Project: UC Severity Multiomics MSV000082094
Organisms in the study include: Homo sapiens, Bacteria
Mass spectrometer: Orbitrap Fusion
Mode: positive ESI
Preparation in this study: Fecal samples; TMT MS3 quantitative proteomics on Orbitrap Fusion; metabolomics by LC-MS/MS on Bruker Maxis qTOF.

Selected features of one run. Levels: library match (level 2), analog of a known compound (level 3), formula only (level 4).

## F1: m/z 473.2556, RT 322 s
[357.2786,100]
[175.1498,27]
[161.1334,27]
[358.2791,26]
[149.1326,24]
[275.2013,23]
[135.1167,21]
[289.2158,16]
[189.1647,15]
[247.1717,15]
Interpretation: Level 3: C24H40O7S | [M+H]+ | Ursodeoxycholic acid 3-sulfate or isomer | CC(CCC(=O)O)C1CCC2C3C(O)CC4CC(OS(=O)(=O)O)CCC4(C)C3CCC12C.
Peak formulas, by exact mass: 135.1167 C10H15+; 149.1326 C11H17+; 175.1498 C10H23S+; 247.1717 C13H27O2S+; 275.2013 C15H31O2S+; 289.2158 C19H29O2+; 357.2786 C21H41O2S+

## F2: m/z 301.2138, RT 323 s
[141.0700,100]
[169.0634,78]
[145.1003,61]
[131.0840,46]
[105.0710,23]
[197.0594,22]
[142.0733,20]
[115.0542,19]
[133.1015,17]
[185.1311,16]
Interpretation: The ion is C20H29O2+.
Peak formulas, by exact mass: 115.0542 C9H7+; 131.0840 C10H11+; 133.1015 C10H13+; 141.0700 C11H9+; 145.1003 C11H13+; 185.1311 C14H17+
Ranked candidates for C20H28O2 [M+H]+: 23% Etynodiol, C#CC1(O)CCC2C3CCC4=CC(O)CCC4C3CCC21C; 4% C=C1C=CC(=C(C)C)C(OC(=O)C(C)=CC)CC(C)=CCC1; 73% not listed

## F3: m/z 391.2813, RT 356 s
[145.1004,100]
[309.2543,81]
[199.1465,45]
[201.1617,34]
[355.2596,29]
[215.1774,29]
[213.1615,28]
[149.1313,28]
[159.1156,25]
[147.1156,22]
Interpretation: C24H38O4, seen as [M+H]+. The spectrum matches 12-Ketolithocholic acid, CC(CCC(=O)O)C1CCC2C3CCC4CC(O)CCC4(C)C3CC(=O)C12C (MSI level 2).
Peak formulas, by exact mass: 145.1004 C11H13+; 147.1156 C11H15+; 149.1313 C11H17+; 159.1156 C12H15+; 199.1465 C15H19+; 201.1617 C15H21+; 213.1615 C16H21+; 215.1774 C16H23+; 309.2543 C23H33+; 355.2596 C24H35O2+

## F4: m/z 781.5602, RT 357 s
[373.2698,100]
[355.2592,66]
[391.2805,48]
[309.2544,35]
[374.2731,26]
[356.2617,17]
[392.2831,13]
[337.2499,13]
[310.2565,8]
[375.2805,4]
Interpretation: The ion is C48H77O8+.
Peak formulas, by exact mass: 309.2544 C23H33+; 337.2499 C24H33O+; 355.2592 C24H35O2+; 373.2698 C24H37O3+; 391.2805 C24H39O4+

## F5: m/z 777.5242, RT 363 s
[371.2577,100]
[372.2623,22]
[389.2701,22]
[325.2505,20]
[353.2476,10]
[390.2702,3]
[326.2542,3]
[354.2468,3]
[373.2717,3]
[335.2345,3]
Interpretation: The ion is C48H73O8+.
Peak formulas, by exact mass: 325.2505 C23H33O+; 353.2476 C24H33O2+; 371.2577 C24H35O3+

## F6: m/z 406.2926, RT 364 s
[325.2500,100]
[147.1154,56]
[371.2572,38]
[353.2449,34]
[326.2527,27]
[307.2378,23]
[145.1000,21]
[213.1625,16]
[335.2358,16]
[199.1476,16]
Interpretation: C24H40NO4+; most likely C24H36O4 as [M+NH4]+. No structure assigned.
Peak formulas, by exact mass: 145.1000 C11H13+; 147.1154 C11H15+; 199.1476 C15H19+; 213.1625 C16H21+; 325.2500 C23H33O+; 335.2358 C24H31O+; 353.2449 C24H33O2+; 371.2572 C24H35O3+
Ranked candidates for C24H36O4 [M+NH4]+: 45% 3,12-Diketocholanic acid, CC(CCC(=O)O)C1CCC2C3CCC4CC(=O)CCC4(C)C3CC(=O)C12C; 7% 3,7-Diketocholanic acid, CC(CCC(=O)O)C1CCC2C3C(=O)CC4CC(=O)CCC4(C)C3CCC12C; 48% not listed

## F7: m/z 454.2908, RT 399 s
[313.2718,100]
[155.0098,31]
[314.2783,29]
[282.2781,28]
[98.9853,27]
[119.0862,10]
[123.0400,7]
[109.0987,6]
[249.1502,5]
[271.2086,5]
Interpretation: lysophosphatidylethanolamine; LPE 16:0; C21H44NO7P; [M+H]+. The spectrum gives chain length, not branching or attachment site.
Peak formulas, by exact mass: 155.0098 C3H8O5P+; 282.2781 C18H36NO+; 313.2718 C19H37O3+

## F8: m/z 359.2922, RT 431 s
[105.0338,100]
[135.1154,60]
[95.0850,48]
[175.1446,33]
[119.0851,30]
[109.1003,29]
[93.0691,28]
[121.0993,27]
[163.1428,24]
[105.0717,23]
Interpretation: The ion is C24H39O2+. Class: Steroids and steroid derivatives.
Peak formulas, by exact mass: 93.0691 C7H9+; 95.0850 C7H11+; 105.0338 C7H5O+; 109.1003 C8H13+; 119.0851 C9H11+; 135.1154 C10H15+
Ranked candidates for C24H40O3 [M+H-H2O]+: 5% CC(CCC(=O)O)C1CCC2C3CCC4CCCC(O)C4(C)C3CCC12C; 5% Lithocholic acid, CC(CCC(=O)O)C1CCC2C3CCC4CC(O)CCC4(C)C3CCC12C; 90% not listed

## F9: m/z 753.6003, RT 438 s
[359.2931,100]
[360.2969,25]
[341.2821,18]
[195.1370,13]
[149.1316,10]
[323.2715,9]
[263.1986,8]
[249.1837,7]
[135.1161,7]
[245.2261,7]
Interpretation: The ion is C48H81O6+.
Peak formulas, by exact mass: 135.1161 C10H15+; 149.1316 C11H17+; 195.1370 C12H19O2+; 245.2261 C18H29+; 249.1837 C16H25O2+; 263.1986 C17H27O2+; 323.2715 C24H35+; 341.2821 C24H37O+; 359.2931 C24H39O2+

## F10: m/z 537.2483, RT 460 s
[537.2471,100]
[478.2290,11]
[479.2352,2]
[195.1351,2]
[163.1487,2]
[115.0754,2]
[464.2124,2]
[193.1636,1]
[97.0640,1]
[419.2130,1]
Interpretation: Formula only (level 4): C27H30F2N8O2, [M+H]+.
Peak formulas, by exact mass: 97.0640 C6H9O+; 115.0754 C6H11O2+; 163.1487 C9H20FO+; 478.2290 C26H28F2N6O+•; 537.2471 C27H31F2N8O2+ (precursor)

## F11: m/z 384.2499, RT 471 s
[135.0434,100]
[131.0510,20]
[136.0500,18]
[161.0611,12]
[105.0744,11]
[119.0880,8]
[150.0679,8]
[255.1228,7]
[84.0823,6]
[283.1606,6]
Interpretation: The ion is C24H34NO3+.
Peak formulas, by exact mass: 135.0434 C8H7O2+; 136.0500 C8H8O2+•

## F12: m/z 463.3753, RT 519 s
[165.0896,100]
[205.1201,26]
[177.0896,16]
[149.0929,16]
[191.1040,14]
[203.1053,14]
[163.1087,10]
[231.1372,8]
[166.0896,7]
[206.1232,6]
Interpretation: C29H51O4+; most likely C29H50O4 as [M+H]+. No structure assigned.
Peak formulas, by exact mass: 165.0896 C10H13O2+; 177.0896 C11H13O2+; 203.1053 C13H15O2+; 205.1201 C13H17O2+; 231.1372 C15H19O2+
Ranked candidates for C29H50O4 [M+H]+: 22% Cc1c(C)c2c(c(C)c1O)CCC(C)(CCCC(C)CCCC(C)(O)CCCC(C)(C)O)O2; 5% Cc1c(C)c2c(c(C)c1O)CCC(C)(CCCC(C)CC(O)CC(C)CCCC(C)(C)O)O2; 4% CC1=C(C)C(=O)C(CCC(C)(O)CCCC(C)CCCC(C)CCCC(C)CO)=C(C)C1=O; 69% not listed

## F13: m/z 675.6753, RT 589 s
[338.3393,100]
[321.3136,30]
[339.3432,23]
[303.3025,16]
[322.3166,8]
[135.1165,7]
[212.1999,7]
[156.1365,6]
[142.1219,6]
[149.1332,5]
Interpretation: The ion is C44H87N2O2+.
Peak formulas, by exact mass: 135.1165 C10H15+; 142.1219 C8H16NO+; 156.1365 C9H18NO+; 212.1999 C13H26NO+; 303.3025 C22H39+; 321.3136 C22H41O+; 338.3393 C22H44NO+

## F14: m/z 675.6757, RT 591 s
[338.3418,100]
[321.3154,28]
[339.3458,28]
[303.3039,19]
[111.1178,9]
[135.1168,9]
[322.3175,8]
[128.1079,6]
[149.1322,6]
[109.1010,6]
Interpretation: The ion is C44H87N2O2+.
Peak formulas, by exact mass: 109.1010 C8H13+; 135.1168 C10H15+; 149.1322 C11H17+; 303.3039 C22H39+; 321.3154 C22H41O+; 338.3418 C22H44NO+
